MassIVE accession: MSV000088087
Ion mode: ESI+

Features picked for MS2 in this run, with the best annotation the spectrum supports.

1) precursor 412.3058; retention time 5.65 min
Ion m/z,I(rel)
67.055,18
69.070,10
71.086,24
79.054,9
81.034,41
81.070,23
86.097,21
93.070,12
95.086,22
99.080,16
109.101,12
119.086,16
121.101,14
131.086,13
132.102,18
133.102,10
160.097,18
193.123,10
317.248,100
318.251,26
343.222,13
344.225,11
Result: The ion is C23H42NO5+.
Peak assignments: 317.248 C21H33O2+ loss of C2H9NO3 | 193.123 C12H17O2+ | 160.097 C7H14NO3+ | 133.102 C10H13+ | 131.086 C10H11+ | 121.101 C9H13+ | 119.086 C9H11+ | 109.101 C8H13+ | 99.080 C6H11O+ | 95.086 C7H11+ | 93.070 C7H9+ | 81.070 C6H9+ | 81.034 C5H5O+ | 79.054 C6H7+ | 71.086 C5H11+ | 69.070 C5H9+ | 67.055 C5H7+

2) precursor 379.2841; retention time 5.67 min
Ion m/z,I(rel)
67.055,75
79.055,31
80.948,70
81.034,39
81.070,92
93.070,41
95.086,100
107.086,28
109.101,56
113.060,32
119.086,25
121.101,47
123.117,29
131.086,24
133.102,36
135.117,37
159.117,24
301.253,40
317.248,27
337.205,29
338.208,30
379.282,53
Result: No confident match or formula.

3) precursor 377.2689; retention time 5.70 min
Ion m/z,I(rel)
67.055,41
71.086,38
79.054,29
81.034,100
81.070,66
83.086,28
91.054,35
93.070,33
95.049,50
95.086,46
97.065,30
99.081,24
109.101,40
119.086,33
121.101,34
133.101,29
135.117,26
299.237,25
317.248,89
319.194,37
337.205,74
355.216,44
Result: The ion is C23H37O4+.
Peak assignments: 317.248 C21H33O2+ loss of C2H4O2 | 299.237 C21H31O+ loss of C2H6O3 | 135.117 C10H15+ | 133.101 C10H13+ | 121.101 C9H13+ | 119.086 C9H11+ | 109.101 C8H13+ | 99.081 C6H11O+ | 97.065 C6H9O+ | 95.086 C7H11+ | 95.049 C6H7O+ | 93.070 C7H9+ | 91.054 C7H7+ | 83.086 C6H11+ | 81.070 C6H9+ | 81.034 C5H5O+ | 79.054 C6H7+ | 71.086 C5H11+ | 67.055 C5H7+

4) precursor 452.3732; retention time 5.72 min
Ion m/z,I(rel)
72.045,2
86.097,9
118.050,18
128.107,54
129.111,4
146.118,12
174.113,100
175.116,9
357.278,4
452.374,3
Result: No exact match. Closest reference: FA 19:1 amide of leucine ([M+H]+ 410.3629), shifted by +42.0106 (+C2H2O). Likely C27H49NO4, observed as [M+H]+. The formula is firmer than the structure.
Peak assignments: 452.374 C27H50NO4+ precursor | 174.113 C8H16NO3+ | 128.107 C7H14NO+ | 86.097 C5H12N+

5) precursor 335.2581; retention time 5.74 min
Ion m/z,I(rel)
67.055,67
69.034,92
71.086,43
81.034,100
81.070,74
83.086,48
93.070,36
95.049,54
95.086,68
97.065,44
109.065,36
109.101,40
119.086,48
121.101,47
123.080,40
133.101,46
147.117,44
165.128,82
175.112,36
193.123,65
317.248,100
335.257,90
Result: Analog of 14-(hydroxymethyl)-5,9-dimethyltetracyclo[11.2.1.0,.0,]hexadecan-5-ol (CC1(O)CCCC2(C)C1CCC13CC(CO)C(CCC12)C3); mass difference +42.0106, +C2H2O. That gives C21H34O3 ([M+H]+). The link is tentative.
Peak assignments: 335.257 C21H35O3+ precursor | 193.123 C12H17O2+ | 175.112 C12H15O+ | 165.128 C11H17O+ | 147.117 C11H15+ | 133.101 C10H13+ | 123.080 C8H11O+ | 121.101 C9H13+ | 119.086 C9H11+ | 109.101 C8H13+ | 109.065 C7H9O+ | 97.065 C6H9O+ | 95.086 C7H11+ | 95.049 C6H7O+ | 93.070 C7H9+ | 83.086 C6H11+ | 81.070 C6H9+ | 81.034 C5H5O+ | 71.086 C5H11+ | 67.055 C5H7+
